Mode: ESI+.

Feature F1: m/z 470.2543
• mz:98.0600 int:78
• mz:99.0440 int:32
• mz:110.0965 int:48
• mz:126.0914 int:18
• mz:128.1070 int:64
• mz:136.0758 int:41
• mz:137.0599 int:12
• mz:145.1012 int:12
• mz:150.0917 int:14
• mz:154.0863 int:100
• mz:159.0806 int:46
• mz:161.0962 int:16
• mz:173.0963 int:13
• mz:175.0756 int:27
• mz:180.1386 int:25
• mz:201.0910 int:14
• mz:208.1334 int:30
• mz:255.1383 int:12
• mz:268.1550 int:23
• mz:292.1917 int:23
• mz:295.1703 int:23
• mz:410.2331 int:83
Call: Composition C27H36NO6+; not identified further. Observed at 379 s.
Fragment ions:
410.2331 C25H32NO4+ (C2H4O2 lost)
295.1703 C20H23O2+
292.1917 C17H26NO3+
268.1550 C14H22NO4+
255.1383 C17H19O2+
208.1334 C12H18NO2+
201.0910 C13H13O2+
180.1386 C11H18NO+
175.0756 C11H11O2+
173.0963 C12H13O+
161.0962 C11H13O+
159.0806 C11H11O+
154.0863 C8H12NO2+
150.0917 C9H12NO+
145.1012 C11H13+
137.0599 C8H9O2+
136.0758 C8H10NO+
128.1070 C7H14NO+
126.0914 C7H12NO+
110.0965 C7H12N+
99.0440 C5H7O2+
98.0600 C5H8NO+

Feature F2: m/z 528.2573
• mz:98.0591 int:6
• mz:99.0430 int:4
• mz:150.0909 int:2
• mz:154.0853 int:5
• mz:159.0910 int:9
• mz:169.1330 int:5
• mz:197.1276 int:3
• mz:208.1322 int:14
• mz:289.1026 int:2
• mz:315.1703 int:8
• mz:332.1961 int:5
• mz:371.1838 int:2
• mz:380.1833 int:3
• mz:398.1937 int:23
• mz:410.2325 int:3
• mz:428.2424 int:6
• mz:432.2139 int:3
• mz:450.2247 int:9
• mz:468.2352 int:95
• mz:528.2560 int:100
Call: Ion C27H39NNaO8+, likely [M+Na]+ of C27H39NO8; structure open. Likely class: Fatty Acyls. Observed at 379 s.
Fragment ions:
528.2560 C27H39NNaO8+ (precursor)
468.2352 C25H35NNaO6+ (C2H4O2 lost)
450.2247 C25H33NNaO5+ (C2H6O3 lost)
398.1937 C21H29NNaO5+
208.1322 C12H18NO2+
154.0853 C8H12NO2+
98.0591 C5H8NO+
Chance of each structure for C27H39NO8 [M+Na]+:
CC(=O)OC(C)C=CC(=O)NC1CC(C)C(CC=C(C)C=CC2OC(C)(O)CC3(CO3)C2=O)OC1C (in silico) 0.14
CC(=O)OC(C)C=CC(=O)NC1CC(C)C(CC=C(C)C=CC2OC(CC=O)CC3(CO3)O2)OC1C 0.05
CC(=O)OC(C)C=CC(=O)NC1CC(C)C(CC=C(C)C=CC2OC(C)=C(O)C3(CO3)C2O)OC1C (in silico) 0.03
none of these 0.78

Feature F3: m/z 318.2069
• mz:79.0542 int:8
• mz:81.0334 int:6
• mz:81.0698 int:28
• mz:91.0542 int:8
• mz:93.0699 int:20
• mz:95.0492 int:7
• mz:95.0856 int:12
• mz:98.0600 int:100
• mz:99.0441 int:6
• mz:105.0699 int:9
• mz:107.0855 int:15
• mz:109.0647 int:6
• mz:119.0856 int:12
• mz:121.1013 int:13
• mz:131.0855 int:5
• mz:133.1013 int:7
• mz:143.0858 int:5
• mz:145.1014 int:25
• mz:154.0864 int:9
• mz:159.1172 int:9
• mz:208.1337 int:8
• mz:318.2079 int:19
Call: Composition C19H28NO3+; not identified further. Possibly formed in the source. Observed at 380 s.
Fragment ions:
318.2079 C19H28NO3+ (precursor)
208.1337 C12H18NO2+
159.1172 C12H15+
154.0864 C8H12NO2+
145.1014 C11H13+
143.0858 C11H11+
133.1013 C10H13+
131.0855 C10H11+
121.1013 C9H13+
119.0856 C9H11+
109.0647 C7H9O+
107.0855 C8H11+
105.0699 C8H9+
99.0441 C5H7O2+
98.0600 C5H8NO+
95.0856 C7H11+
95.0492 C6H7O+
93.0699 C7H9+
91.0542 C7H7+
81.0698 C6H9+
81.0334 C5H5O+
79.0542 C6H7+

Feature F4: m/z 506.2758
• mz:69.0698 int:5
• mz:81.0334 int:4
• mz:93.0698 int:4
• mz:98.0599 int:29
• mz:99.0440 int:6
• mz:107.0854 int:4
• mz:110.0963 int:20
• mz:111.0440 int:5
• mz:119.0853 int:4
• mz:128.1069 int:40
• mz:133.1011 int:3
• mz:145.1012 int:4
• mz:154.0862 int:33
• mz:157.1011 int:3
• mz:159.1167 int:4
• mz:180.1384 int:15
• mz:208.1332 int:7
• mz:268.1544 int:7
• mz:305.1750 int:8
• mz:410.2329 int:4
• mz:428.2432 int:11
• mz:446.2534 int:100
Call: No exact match. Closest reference: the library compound, CC(=O)OC(C)C=CC(=O)NC1CC(C)C(CC=C(C)C=CC2OC(C)(O)CC3(CO3)C2O)OC1C ([M+H-H2O]+ 490.2799), shifted by +15.9949 (+O). That gives C27H40NO8+. The link is tentative. Observed at 383 s.
Fragment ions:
446.2534 C25H36NO6+ (C2H4O2 lost)
428.2432 C25H34NO5+ (C2H6O3 lost)
410.2329 C25H32NO4+ (C2H8O4 lost)
268.1544 C14H22NO4+
208.1332 C12H18NO2+
180.1384 C11H18NO+
157.1011 C12H13+
154.0862 C8H12NO2+
145.1012 C11H13+
133.1011 C10H13+
128.1069 C7H14NO+
119.0853 C9H11+
111.0440 C6H7O2+
110.0963 C7H12N+
107.0854 C8H11+
99.0440 C5H7O2+
98.0599 C5H8NO+
93.0698 C7H9+
81.0334 C5H5O+
69.0698 C5H9+

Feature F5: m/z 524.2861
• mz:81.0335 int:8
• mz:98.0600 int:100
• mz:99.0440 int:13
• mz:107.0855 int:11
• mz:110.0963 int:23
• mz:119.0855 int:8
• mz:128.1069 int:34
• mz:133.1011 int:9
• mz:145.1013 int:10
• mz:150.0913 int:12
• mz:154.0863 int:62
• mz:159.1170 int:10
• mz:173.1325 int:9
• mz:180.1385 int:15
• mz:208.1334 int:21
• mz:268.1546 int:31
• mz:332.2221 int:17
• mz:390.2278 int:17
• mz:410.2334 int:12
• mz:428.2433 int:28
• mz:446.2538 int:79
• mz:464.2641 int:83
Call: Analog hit: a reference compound | CC(=O)OC(C)C=CC(=O)NC1CC(C)C(CC=C(C)C=CC2OC(C)(O)CC3(CO3)C2O)OC1C | [M+H-H2O]+ | delta +34.0055 | +H2O2. Ion formula C27H42NO9+. The scaffold is a hypothesis. Observed at 383 s.
Fragment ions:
464.2641 C25H38NO7+ (C2H4O2 lost)
446.2538 C25H36NO6+ (C2H6O3 lost)
428.2433 C25H34NO5+ (C2H8O4 lost)
332.2221 C20H30NO3+
268.1546 C14H22NO4+
208.1334 C12H18NO2+
180.1385 C11H18NO+
154.0863 C8H12NO2+
145.1013 C11H13+
133.1011 C10H13+
128.1069 C7H14NO+
119.0855 C9H11+
110.0963 C7H12N+
107.0855 C8H11+
99.0440 C5H7O2+
98.0600 C5H8NO+
81.0335 C5H5O+

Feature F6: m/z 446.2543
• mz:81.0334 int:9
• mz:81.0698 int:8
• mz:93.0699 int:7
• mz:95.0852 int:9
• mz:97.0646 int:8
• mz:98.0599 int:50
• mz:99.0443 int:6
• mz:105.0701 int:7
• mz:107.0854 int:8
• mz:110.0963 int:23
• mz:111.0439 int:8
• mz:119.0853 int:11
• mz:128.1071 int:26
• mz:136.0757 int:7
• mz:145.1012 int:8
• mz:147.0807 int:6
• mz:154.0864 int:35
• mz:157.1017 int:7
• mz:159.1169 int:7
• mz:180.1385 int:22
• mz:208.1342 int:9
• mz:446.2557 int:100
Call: Composition C25H36NO6+; not identified further. Observed at 383 s.
Fragment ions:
446.2557 C25H36NO6+ (precursor)
180.1385 C11H18NO+
159.1169 C12H15+
157.1017 C12H13+
154.0864 C8H12NO2+
147.0807 C10H11O+
145.1012 C11H13+
136.0757 C8H10NO+
128.1071 C7H14NO+
119.0853 C9H11+
111.0439 C6H7O2+
110.0963 C7H12N+
107.0854 C8H11+
105.0701 C8H9+
99.0443 C5H7O2+
98.0599 C5H8NO+
97.0646 C6H9O+
95.0852 C7H11+
93.0699 C7H9+
81.0698 C6H9+
81.0334 C5H5O+

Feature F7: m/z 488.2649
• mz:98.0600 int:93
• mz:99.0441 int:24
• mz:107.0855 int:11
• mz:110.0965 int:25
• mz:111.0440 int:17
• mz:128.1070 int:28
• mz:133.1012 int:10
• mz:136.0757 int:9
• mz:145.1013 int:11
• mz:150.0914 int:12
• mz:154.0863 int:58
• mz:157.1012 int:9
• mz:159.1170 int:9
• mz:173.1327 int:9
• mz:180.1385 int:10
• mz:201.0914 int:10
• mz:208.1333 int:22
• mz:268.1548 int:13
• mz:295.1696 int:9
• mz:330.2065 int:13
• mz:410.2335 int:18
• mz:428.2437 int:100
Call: Level 3: related to the [M+H-2H2O]+ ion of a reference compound, CC(=O)OC(C)C=CC(=O)NC1CC(C)C(CC=C(C)C=CC2OC(C)(O)CC3(CO3)C2O)OC1C, with +O (+15.9949 Da). That gives C27H38NO7+. Most simply an extra oxygen (hydroxylated or oxidized form), position undetermined. The formula is firmer than the structure. Observed at 383 s.
Fragment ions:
428.2437 C25H34NO5+ (C2H4O2 lost)
410.2335 C25H32NO4+ (C2H6O3 lost)
330.2065 C20H28NO3+
295.1696 C20H23O2+
268.1548 C14H22NO4+
208.1333 C12H18NO2+
201.0914 C13H13O2+
180.1385 C11H18NO+
157.1012 C12H13+
154.0863 C8H12NO2+
145.1013 C11H13+
128.1070 C7H14NO+
111.0440 C6H7O2+
110.0965 C7H12N+
99.0441 C5H7O2+
98.0600 C5H8NO+

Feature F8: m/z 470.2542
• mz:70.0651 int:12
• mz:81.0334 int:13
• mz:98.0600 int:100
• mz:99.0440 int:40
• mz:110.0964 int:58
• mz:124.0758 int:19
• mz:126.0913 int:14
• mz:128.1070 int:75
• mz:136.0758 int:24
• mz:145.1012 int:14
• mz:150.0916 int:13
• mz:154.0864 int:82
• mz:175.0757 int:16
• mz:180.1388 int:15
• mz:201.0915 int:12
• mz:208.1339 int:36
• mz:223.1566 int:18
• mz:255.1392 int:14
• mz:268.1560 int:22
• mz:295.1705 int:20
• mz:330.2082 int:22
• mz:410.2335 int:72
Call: Composition C27H36NO6+; not identified further. Observed at 383 s.
Fragment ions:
410.2335 C25H32NO4+ (C2H4O2 lost)
295.1705 C20H23O2+
223.1566 C13H21NO2+•
208.1339 C12H18NO2+
201.0915 C13H13O2+
180.1388 C11H18NO+
175.0757 C11H11O2+
154.0864 C8H12NO2+
150.0916 C9H12NO+
145.1012 C11H13+
136.0758 C8H10NO+
128.1070 C7H14NO+
126.0913 C7H12NO+
124.0758 C7H10NO+
110.0964 C7H12N+
99.0440 C5H7O2+
98.0600 C5H8NO+
81.0334 C5H5O+
70.0651 C4H8N+

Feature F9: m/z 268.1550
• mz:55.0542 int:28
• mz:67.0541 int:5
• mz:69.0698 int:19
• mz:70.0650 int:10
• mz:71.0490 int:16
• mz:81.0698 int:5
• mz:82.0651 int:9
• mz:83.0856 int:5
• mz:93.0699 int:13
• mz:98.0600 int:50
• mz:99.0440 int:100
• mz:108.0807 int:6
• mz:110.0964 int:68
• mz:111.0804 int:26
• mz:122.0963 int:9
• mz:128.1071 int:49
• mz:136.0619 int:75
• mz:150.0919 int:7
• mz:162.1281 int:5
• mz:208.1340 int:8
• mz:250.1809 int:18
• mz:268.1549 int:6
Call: Composition C14H22NO4+; not identified further. Observed at 384 s.
Fragment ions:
268.1549 C14H22NO4+ (precursor)
208.1340 C12H18NO2+ (C2H4O2 lost)
162.1281 C11H16N+
150.0919 C9H12NO+
128.1071 C7H14NO+
122.0963 C8H12N+
111.0804 C7H11O+
110.0964 C7H12N+
108.0807 C7H10N+
99.0440 C5H7O2+
98.0600 C5H8NO+
93.0699 C7H9+
83.0856 C6H11+
82.0651 C5H8N+
81.0698 C6H9+
71.0490 C4H7O+
70.0650 C4H8N+
69.0698 C5H9+
67.0541 C5H7+
55.0542 C4H7+

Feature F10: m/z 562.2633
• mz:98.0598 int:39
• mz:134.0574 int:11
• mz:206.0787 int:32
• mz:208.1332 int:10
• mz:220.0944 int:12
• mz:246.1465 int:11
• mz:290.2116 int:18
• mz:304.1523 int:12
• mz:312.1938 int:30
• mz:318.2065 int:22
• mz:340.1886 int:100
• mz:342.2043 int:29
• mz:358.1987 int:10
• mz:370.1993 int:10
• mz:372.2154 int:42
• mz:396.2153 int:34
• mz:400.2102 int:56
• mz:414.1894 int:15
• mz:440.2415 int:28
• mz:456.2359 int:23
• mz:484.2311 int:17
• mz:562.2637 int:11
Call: Ion C27H41NNaO10+, likely [M+Na]+ of C27H41NO10; structure open. Observed at 385 s.
Fragment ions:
562.2637 C27H41NNaO10+ (precursor)
414.1894 C21H29NNaO6+
400.2102 C21H31NNaO5+
370.1993 C20H29NNaO4+
358.1987 C19H29NNaO4+
342.2043 C19H29NNaO3+
340.1886 C19H27NNaO3+
318.2065 C19H28NO3+
312.1938 C18H27NNaO2+
304.1523 C15H23NNaO4+
290.2116 C18H28NO2+
246.1465 C13H21NNaO2+
220.0944 C10H15NNaO3+
208.1332 C12H18NO2+
206.0787 C9H13NNaO3+
134.0574 C6H9NNaO+
98.0598 C5H8NO+

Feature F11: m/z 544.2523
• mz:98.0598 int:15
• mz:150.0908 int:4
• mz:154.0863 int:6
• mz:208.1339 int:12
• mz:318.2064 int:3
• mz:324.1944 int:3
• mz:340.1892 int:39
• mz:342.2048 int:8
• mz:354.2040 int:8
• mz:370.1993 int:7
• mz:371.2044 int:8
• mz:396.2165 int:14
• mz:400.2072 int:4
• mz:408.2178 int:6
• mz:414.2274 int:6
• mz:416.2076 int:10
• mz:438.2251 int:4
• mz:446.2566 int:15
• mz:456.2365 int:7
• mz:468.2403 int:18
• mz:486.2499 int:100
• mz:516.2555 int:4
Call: Ion C27H39NNaO9+, likely [M+Na]+ of C27H39NO9; structure open. Observed at 386 s.
Fragment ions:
486.2499 C27H36NO7+ (H3NaO2 lost)
438.2251 C24H33NNaO5+
416.2076 C23H30NO6+
414.2274 C24H32NO5+
408.2178 C25H30NO4+
396.2165 C24H30NO4+
371.2044 C17H32NaO7+
370.1993 C20H29NNaO4+
354.2040 C20H29NNaO3+
208.1339 C12H18NO2+
154.0863 C8H12NO2+
98.0598 C5H8NO+

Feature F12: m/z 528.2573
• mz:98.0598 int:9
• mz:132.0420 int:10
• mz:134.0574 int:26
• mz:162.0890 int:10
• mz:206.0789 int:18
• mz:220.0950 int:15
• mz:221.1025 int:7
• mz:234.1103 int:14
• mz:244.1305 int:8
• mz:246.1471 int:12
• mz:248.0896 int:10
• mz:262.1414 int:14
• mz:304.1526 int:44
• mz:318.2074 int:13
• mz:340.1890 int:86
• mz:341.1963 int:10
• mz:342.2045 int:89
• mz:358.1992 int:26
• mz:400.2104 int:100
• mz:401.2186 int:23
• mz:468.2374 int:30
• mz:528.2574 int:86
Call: Ion C27H39NNaO8+, likely [M+Na]+ of C27H39NO8; structure open. Observed at 387 s.
Fragment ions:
528.2574 C27H39NNaO8+ (precursor)
401.2186 C20H33O8+
358.1992 C19H29NNaO4+
342.2045 C19H29NNaO3+
341.1963 C18H29O6+
340.1890 C19H27NNaO3+
318.2074 C19H28NO3+
304.1526 C15H23NNaO4+
262.1414 C13H21NNaO3+
248.0896 C11H15NNaO4+
246.1471 C13H21NNaO2+
244.1305 C13H19NNaO2+
234.1103 C11H17NNaO3+
221.1025 C9H17O6+
220.0950 C10H15NNaO3+
206.0789 C9H13NNaO3+
162.0890 C8H13NNaO+
134.0574 C6H9NNaO+
132.0420 C6H7NNaO+
98.0598 C5H8NO+

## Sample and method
Organism: Burkholderia
Acquired on: Orbitrap ID-X
Run details: extract: butanol; medium: M9; method: Orbitrap ID-X LC-MS/MS
Study: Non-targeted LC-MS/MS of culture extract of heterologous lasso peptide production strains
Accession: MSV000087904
